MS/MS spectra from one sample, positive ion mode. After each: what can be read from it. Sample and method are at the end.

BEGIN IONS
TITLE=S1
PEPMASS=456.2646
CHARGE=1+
144.081 4
170.096 7 C12H12N+
249.138 6 C17H17N2+
251.154 100 C17H19N2+
270.149 7 C17H20NO2+ (loss of C12H14N2)
272.164 9 C17H22NO2+ (loss of C12H12N2)
308.147 6
335.175 15 C21H23N2O2+ (loss of C8H11N)
424.238 11 C28H30N3O+ (loss of CH4O)
456.263 43 C29H34N3O2+ precursor
END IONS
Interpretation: Ion formula C29H34N3O2+; adduct and structure open. It comes off at 396 s.

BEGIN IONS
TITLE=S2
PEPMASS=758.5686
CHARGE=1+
125.000 2
184.073 100 C5H15NO4P+
185.077 3
196.097 3
433.175 2
434.178 3
727.238 3
758.567 10 C42H81NO8P+ precursor
END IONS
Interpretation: phosphatidylcholine; PC 34:2; C42H80NO8P; [M+H]+. It comes off at 413 s.

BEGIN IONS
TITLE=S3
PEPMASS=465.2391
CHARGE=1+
134.096 6 C9H12N+
144.081 11 C10H10N+
156.081 5 C11H10N+
158.096 11 C11H12N+
170.096 14 C12H12N+
171.092 6 C11H11N2+
276.159 5 C16H22NO3+ (loss of C11H11NO2)
387.207 14 C25H27N2O2+ (loss of C2H6O3)
419.233 100 C26H31N2O3+ (loss of CH2O2)
465.240 28 C27H33N2O5+ precursor
END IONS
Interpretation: Ion C27H33N2O5+, likely [M+H]+ of C27H32N2O5; structure open. It comes off at 372 s.

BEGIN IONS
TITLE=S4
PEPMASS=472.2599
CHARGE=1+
144.081 6 C10H10N+
170.096 20 C12H12N+
251.154 100 C17H19N2+
267.149 52 C17H19N2O+
286.144 12 C17H20NO3+ (loss of C12H14N2)
288.159 9 C17H22NO3+ (loss of C12H12N2)
335.176 32 C21H23N2O2+ (loss of C8H11NO)
351.171 6 C21H23N2O3+ (loss of C8H11N)
440.233 22 C28H30N3O2+ (loss of CH4O)
472.259 58 C29H34N3O3+ precursor
END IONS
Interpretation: Ion formula C29H34N3O3+; adduct and structure open. It comes off at 361 s.

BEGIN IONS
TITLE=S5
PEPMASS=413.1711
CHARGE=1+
96.081 10 C6H10N+
130.065 11 C9H8N+
188.071 7 C11H10NO2+
214.086 6 C13H12NO2+ (loss of C9H13NO4)
284.113 8 C13H18NO6+ (loss of C9H7N)
293.128 14 C18H17N2O2+ (loss of C4H8O4)
295.144 24 C18H19N2O2+ (loss of C4H6O4)
363.134 6 C21H19N2O4+ (loss of CH6O2)
395.160 100 C22H23N2O5+ (loss of H2O)
413.170 7 C22H25N2O6+ precursor
END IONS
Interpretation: Ion C22H25N2O6+, likely [M+H]+ of C22H24N2O6; structure open. It comes off at 400 s.

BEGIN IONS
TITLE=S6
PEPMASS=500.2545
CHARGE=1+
144.081 7 C10H10N+
170.096 17 C12H12N+
249.139 7 C17H17N2+
251.154 100 C17H19N2+
303.149 5 C20H19N2O+ (loss of C10H15NO3)
314.139 17 C18H20NO4+ (loss of C12H14N2)
335.175 20 C21H23N2O2+ (loss of C9H11NO2)
424.238 5 C28H30N3O+ (loss of C2H4O3)
468.228 13 C29H30N3O3+ (loss of CH4O)
500.254 40 C30H34N3O4+ precursor
END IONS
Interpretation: Ion formula C30H34N3O4+; adduct and structure open. It comes off at 366 s.

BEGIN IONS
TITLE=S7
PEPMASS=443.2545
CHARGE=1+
59.050 33 C3H7O+
117.091 18 C6H13O2+
139.039 19 C7H7O3+
144.081 89 C10H10N+
340.154 50 C20H22NO4+ (loss of C5H13NO)
351.170 39
352.154 67
369.181 54 C21H25N2O4+ (loss of C4H10O)
426.227 12 C25H32NO5+ (loss of NH3)
443.254 100 C25H35N2O5+ precursor
END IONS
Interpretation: Ion C25H35N2O5+, likely [M+H]+ of C25H34N2O5; structure open. It comes off at 371 s.

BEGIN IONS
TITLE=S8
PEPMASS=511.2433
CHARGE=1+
307.108 16 C18H15N2O3+
335.103 8 C19H15N2O4+ (loss of C9H20O3)
353.113 3 C19H17N2O5+ (loss of C9H18O2)
374.163 3
391.163 4
409.176 46 C23H25N2O5+ (loss of C5H10O2)
437.170 3 C24H25N2O6+ (loss of C4H10O)
455.180 4 C24H27N2O7+ (loss of C4H8)
493.233 12 C28H33N2O6+ (loss of H2O)
511.244 100 C28H35N2O7+ precursor
END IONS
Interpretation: Best ion formula, uncertain: C28H35N2O7+. It comes off at 404 s.

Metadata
Organism or sample type: Phyla scaberrima
Acquired on: Orbitrap Fusion
This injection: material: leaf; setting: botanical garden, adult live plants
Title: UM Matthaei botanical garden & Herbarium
Keywords: Plant peptides
Accession: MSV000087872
